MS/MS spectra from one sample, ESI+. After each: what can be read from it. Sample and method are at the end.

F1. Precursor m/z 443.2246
1) 81.0698|21 <C6H9+>
2) 95.0853|18 <C7H11+>
3) 107.0854|13 <C8H11+>
4) 109.1012|12 <C8H13+>
5) 114.0660|25
6) 121.1010|11 <C9H13+>
7) 123.1165|6 <C9H15+>
8) 133.1009|12 <C10H13+>
9) 267.1660|5
10) 267.1926|100 <C14H28NaO3+ (loss of C6H8O6)>
C20H36NaO9+; most likely C20H36O9 as [M+Na]+. No structure assigned. Likely class: Fatty Acyls. Another ion of the same compound would help confirm this. Confidence 0.91. It comes off at 285 s.

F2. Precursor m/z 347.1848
1) 95.0854|74 <C7H11+>
2) 107.0854|51 <C8H11+>
3) 119.0854|51 <C9H11+>
4) 123.0803|66 <C8H11O+>
5) 159.1166|41 <C12H15+ (loss of C8H12O5)>
6) 165.0910|43 <C10H13O2+ (loss of C10H14O3)>
7) 171.1163|61 <C13H15+ (loss of C7H12O5)>
8) 223.1480|48 <C17H19+ (loss of C3H8O5)>
9) 283.1686|100 <C19H23O2+ (loss of CH2O2 + H2O)>
10) 301.1790|43 <C19H25O3+ (loss of CH2O2)>
Composition C20H27O5+; not identified further. Confidence 1.00. It comes off at 283 s.

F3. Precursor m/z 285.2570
1) 81.0699|42 <C6H9+>
2) 95.0855|72 <C7H11+ (loss of C14H22)>
3) 109.1008|29 <C8H13+ (loss of C13H20)>
4) 135.1166|26 <C10H15+ (loss of C11H18)>
5) 147.1166|26 <C11H15+ (loss of C10H18)>
6) 149.1325|44 <C11H17+ (loss of C10H16)>
7) 175.1481|42 <C13H19+ (loss of C8H14)>
8) 189.1637|43 <C14H21+ (loss of C7H12)>
9) 203.1793|45 <C15H23+ (loss of C6H10)>
10) 285.2567|100 <precursor>
Composition C21H33+; not identified further. Likely class: Steroids and steroid derivatives. Confidence 1.00. It comes off at 291 s.
Structure candidates, most likely first: pregnanediol, CC(O)C1CCC2C3CCC4CC(O)CCC4(C)C3CCC12C as [M+H-2H2O]+, p=46%; 5alpha-pregnene-3beta-ol, C=CC1CCC2C3CCC4CC(O)CCC4(C)C3CCC12C as [M+H-H2O]+, p=4%; something else, p=50%

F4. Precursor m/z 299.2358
1) 81.0700|29 <C6H9+>
2) 95.0854|33 <C7H11+>
3) 107.0853|21 <C8H11+ (loss of C13H20O)>
4) 109.1008|24 <C8H13+ (loss of C13H18O)>
5) 121.1009|24 <C9H13+ (loss of C12H18O)>
6) 135.1164|27 <C10H15+ (loss of C11H16O)>
7) 147.1167|25 <C11H15+ (loss of C10H16O)>
8) 187.1484|20 <C14H19+ (loss of C7H12O)>
9) 281.2255|67 <C21H29+ (loss of H2O)>
10) 299.2358|100 <precursor>
Composition C21H31O+; not identified further. Likely class: Steroids and steroid derivatives. Confidence 1.00. It comes off at 282 s.

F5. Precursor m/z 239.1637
1) 95.0854|12 <C7H11+ (loss of C7H12O3)>
2) 105.0699|9 <C8H9+ (loss of C6H14O3)>
3) 119.0854|20 <C9H11+ (loss of C5H12O3)>
4) 133.1010|11 <C10H13+ (loss of C4H10O3)>
5) 134.0962|9
6) 151.0754|19 <C9H11O2+ (loss of C5H12O)>
7) 175.1481|36 <C13H19+ (loss of CH2O2 + H2O)>
8) 193.1584|71 <C13H21O+ (loss of CH2O2)>
9) 203.1430|9 <C14H19O+ (loss of 2 H2O)>
10) 221.1536|100 <C14H21O2+ (loss of H2O)>
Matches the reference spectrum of 3,4-Dimethyl-5-pentyl-2-furanpropanoic acid. Formula C14H22O3, ion [M+H]+, structure C(C)CCCc1oc(CCC(=O)O)c(C)c1C. Stereochemistry is not determined. Class: Fatty Acyls. It comes off at 283 s.

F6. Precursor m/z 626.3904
1) 95.0855|8 <C7H11+>
2) 97.0647|25 <C6H9O+>
3) 109.1008|9 <C8H13+>
4) 141.0181|17 <C6H5O4+>
5) 177.1269|15 <C12H17O+>
6) 379.2987|8
7) 397.3107|29 <C27H41O2+>
8) 415.3204|53 <C27H43O3+>
9) 433.3311|100 <C27H45O4+ (loss of C6H11NO6)>
10) 434.3341|13
C33H56NO10+; most likely C33H52O10 as [M+NH4]+. No structure assigned. Likely class: Steroids and steroid derivatives. Confidence 0.92. It comes off at 284 s.

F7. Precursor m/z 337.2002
1) 81.0699|19 <C6H9+>
2) 93.0697|14 <C7H9+>
3) 95.0854|15 <C7H11+>
4) 165.0909|100 <C10H13O2+ (loss of C9H16O3)>
5) 203.1059|23 <C13H15O2+ (loss of C6H14O3)>
6) 273.1841|16 <C18H25O2+ (loss of CH2O2 + H2O)>
7) 283.1686|16 <C19H23O2+ (loss of 3 H2O)>
8) 301.1796|32 <C19H25O3+ (loss of 2 H2O)>
9) 319.1894|19 <C19H27O4+ (loss of H2O)>
10) 337.2000|24 <precursor>
Composition C19H29O5+; not identified further. Confidence 0.99. It comes off at 295 s.

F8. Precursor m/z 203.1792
1) 60.0448|19
2) 81.0699|22 <C6H9+ (loss of C9H14)>
3) 95.0855|32 <C7H11+ (loss of C8H12)>
4) 105.0699|22 <C8H9+ (loss of C7H14)>
5) 107.0855|24 <C8H11+ (loss of C7H12)>
6) 109.1012|24 <C8H13+ (loss of C7H10)>
7) 119.0854|19 <C9H11+ (loss of C6H12)>
8) 133.1010|18 <C10H13+ (loss of C5H10)>
9) 147.1167|52 <C11H15+ (loss of C4H8)>
10) 203.1794|100 <precursor>
Composition C15H23+; not identified further. Confidence 1.00. It comes off at 295 s.

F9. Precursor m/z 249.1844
1) 81.0699|22 <C6H9+ (loss of C10H16O2)>
2) 93.0698|31 <C7H9+ (loss of C9H16O2)>
3) 95.0855|29 <C7H11+ (loss of C9H14O2)>
4) 107.0852|24 <C8H11+ (loss of C8H14O2)>
5) 121.1010|26 <C9H13+ (loss of C7H12O2)>
6) 133.1010|33 <C10H13+ (loss of C6H12O2)>
7) 147.1167|23 <C11H15+ (loss of C5H10O2)>
8) 189.1636|79 <C14H21+ (loss of C2H4O2)>
9) 231.1739|25 <C16H23O+ (loss of H2O)>
10) 249.1841|100 <precursor>
Composition C16H25O2+; not identified further. Confidence 1.00. It comes off at 296 s.

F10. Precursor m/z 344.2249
1) 77.0057|100 <C2H5OS+>
2) 81.0698|7 <C6H9+>
3) 85.0284|14 <C4H5O2+>
4) 93.0699|3
5) 94.0321|91 <C2H8NOS+>
6) 95.0854|4 <C7H11+>
7) 187.0362|8
8) 222.1859|4
9) 239.1464|4 <C14H23OS+ (loss of C4H11NO2)>
10) 291.1956|5
Composition C18H34NO3S+; not identified further. Confidence 0.93. It comes off at 288 s.

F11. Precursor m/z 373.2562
1) 81.0699|89 <C6H9+>
2) 85.0648|99 <C5H9O+>
3) 95.0854|66 <C7H11+>
4) 99.0805|55 <C6H11O+>
5) 107.0854|50 <C8H11+>
6) 109.1009|47 <C8H13+>
7) 133.1009|48 <C10H13+>
8) 149.0958|47 <C10H13O+>
9) 301.2150|100 <C20H29O2+ (loss of H8O4)>
10) 319.2264|69 <C20H31O3+ (loss of 3 H2O)>
Composition C20H37O6+; not identified further. Confidence 0.93. It comes off at 286 s.

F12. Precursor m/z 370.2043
1) 81.0700|40 <C6H9+>
2) 91.0540|40 <C7H7+>
3) 95.0854|31 <C7H11+>
4) 105.0698|59 <C8H9+>
5) 119.0854|68 <C9H11+>
6) 122.0269|100 <C3H8NO2S+>
7) 123.1168|30 <C9H15+>
8) 133.1012|49 <C10H13+>
9) 147.1167|29 <C11H15+>
10) 189.1638|86 <C14H21+ (loss of C5H11NO4S)>
C19H32NO4S+; most likely C19H31NO4S as [M+H]+. No structure assigned. Confidence 0.91. It comes off at 294 s.
Structure candidates for C19H31NO4S [M+H]+, most likely first: CCCCCCCC=CC=CC=CC(CC(=O)O)SCC(N)C(=O)O (in silico), p=14%; something else, p=86%

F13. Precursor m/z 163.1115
1) 55.0547|8 <C4H7+ (loss of C7H8O)>
2) 84.9597|15
3) 98.0236|16
4) 105.0334|13 <C7H5O+ (loss of C4H10)>
5) 121.0647|100 <C8H9O+ (loss of C3H6)>
6) 135.0805|7 <C9H11O+ (loss of C2H4)>
7) 139.9821|6
8) 140.0297|6
9) 141.0249|33
10) 163.1117|19 <precursor>
Composition C11H15O+; not identified further. Confidence 1.00. It comes off at 294 s.

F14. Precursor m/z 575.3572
1) 81.0699|48 <C6H9+>
2) 109.1011|39 <C8H13+>
3) 126.0548|33
4) 141.0182|91 <C6H5O4+>
5) 147.1168|32 <C11H15+>
6) 159.1167|84 <C12H15+>
7) 161.1322|49 <C12H17+>
8) 199.1486|38 <C15H19+>
9) 363.3039|41 <C27H39+>
10) 381.3143|100 <C27H41O+ (loss of C6H10O7)>
Composition C33H51O8+; not identified further. Likely class: Steroids and steroid derivatives. Confidence 0.99. It comes off at 288 s.

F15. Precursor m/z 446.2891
1) 95.0854|29 <C7H11+>
2) 97.0647|26 <C6H9O+>
3) 107.0853|28 <C8H11+>
4) 114.0662|26
5) 119.0852|32 <C9H11+>
6) 133.0647|100 <C9H9O+>
7) 335.2361|52 <C24H31O+ (loss of C2H9NO4)>
8) 353.2478|51 <C24H33O2+ (loss of C2H7NO3)>
9) 371.2570|32 <C24H35O3+ (loss of C2H5NO2)>
10) 428.2801|38 <C26H38NO4+ (loss of H2O)>
Composition C26H40NO5+; not identified further. Likely class: Steroids and steroid derivatives. Confidence 1.00. It comes off at 280 s.

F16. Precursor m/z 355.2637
1) 81.0700|15 <C6H9+>
2) 85.0284|25 <C4H5O2+>
3) 95.0853|15 <C7H11+>
4) 107.0855|13 <C8H11+>
5) 119.0855|13 <C9H11+>
6) 145.1012|14 <C11H13+>
7) 147.1166|11 <C11H15+>
8) 159.1166|12 <C12H15+ (loss of C12H20O2)>
9) 213.1638|14 <C16H21+ (loss of C8H14O2)>
10) 355.2635|100 <precursor>
Composition C24H35O2+; not identified further. Likely class: Steroids and steroid derivatives. Possibly formed in the source. Confidence 1.00. It comes off at 296 s.

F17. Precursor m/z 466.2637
1) 95.0854|10 <C7H11+>
2) 109.1012|13 <C8H13+>
3) 121.1012|11 <C9H13+>
4) 135.1164|10 <C10H15+>
5) 177.1638|10 <C13H21+>
6) 191.1792|27 <C14H23+>
7) 201.1635|22 <C15H21+>
8) 219.1744|30 <C15H23O+>
9) 237.1847|100 <C15H25O2+>
10) 273.2054|34 <C15H29O4+ (loss of C6H11NO6)>
C21H40NO10+; most likely C21H36O10 as [M+NH4]+. No structure assigned. Confidence 0.97. It comes off at 286 s.

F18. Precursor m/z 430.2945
1) 76.0395|59 <C2H6NO2+>
2) 158.0811|42 <C7H12NO3+>
3) 163.1118|40 <C11H15O+>
4) 177.1275|31 <C12H17O+>
5) 213.1633|26 <C16H21+>
6) 219.1743|47 <C15H23O+>
7) 319.2421|28 <C24H31+ (loss of C2H9NO4)>
8) 337.2523|74 <C24H33O+ (loss of C2H7NO3)>
9) 412.2842|100 <C26H38NO3+ (loss of H2O)>
10) 430.2979|39 <precursor>
Composition C26H40NO4+; not identified further. Likely class: Steroids and steroid derivatives. Confidence 1.00. It comes off at 296 s.

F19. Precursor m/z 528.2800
1) 85.0285|12 <C4H5O2+>
2) 114.0659|11
3) 141.0180|11 <C6H5O4+>
4) 151.0753|100 <C9H11O2+>
5) 175.0754|13 <C11H11O2+>
6) 191.1065|21 <C12H15O2+>
7) 197.1522|5
8) 317.2104|56 <C20H29O3+>
9) 335.2214|9 <C20H31O4+ (loss of C6H11NO6)>
10) 353.1985|20
C26H42NO10+; most likely C26H38O10 as [M+NH4]+. No structure assigned. Likely class: Organooxygen compounds. Confidence 0.95. It comes off at 287 s.

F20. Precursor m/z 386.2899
1) 60.0812|18 <C3H10N+>
2) 67.0546|15 <C5H7+>
3) 81.0699|27 <C6H9+>
4) 83.0857|21 <C6H11+>
5) 85.0285|20 <C4H5O2+>
6) 95.0854|67 <C7H11+>
7) 109.1012|59 <C8H13+>
8) 165.1635|24 <C12H21+>
9) 183.1746|18 <C12H23O+>
10) 386.2896|100 <precursor>
Composition C21H40NO5+; not identified further. Confidence 1.00. It comes off at 290 s.

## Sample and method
Organism or sample type: Homo sapiens
Acquired on: Q Exactive
Study design: Urine metabolomics of children and adolescents comparing healthy participants with those with type 1 diabetes. Untargeted LC-MS/MS profiling of urine samples, with solvent blanks, washes and standard mixes as controls.
Preparation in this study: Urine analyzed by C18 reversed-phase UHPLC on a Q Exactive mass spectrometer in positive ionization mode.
This injection: clinical group: type 1 diabetes; method: C18 RP-UHPLC positive mode, Q Exactive; material: urine
Data set: SEED Grants - - Urine
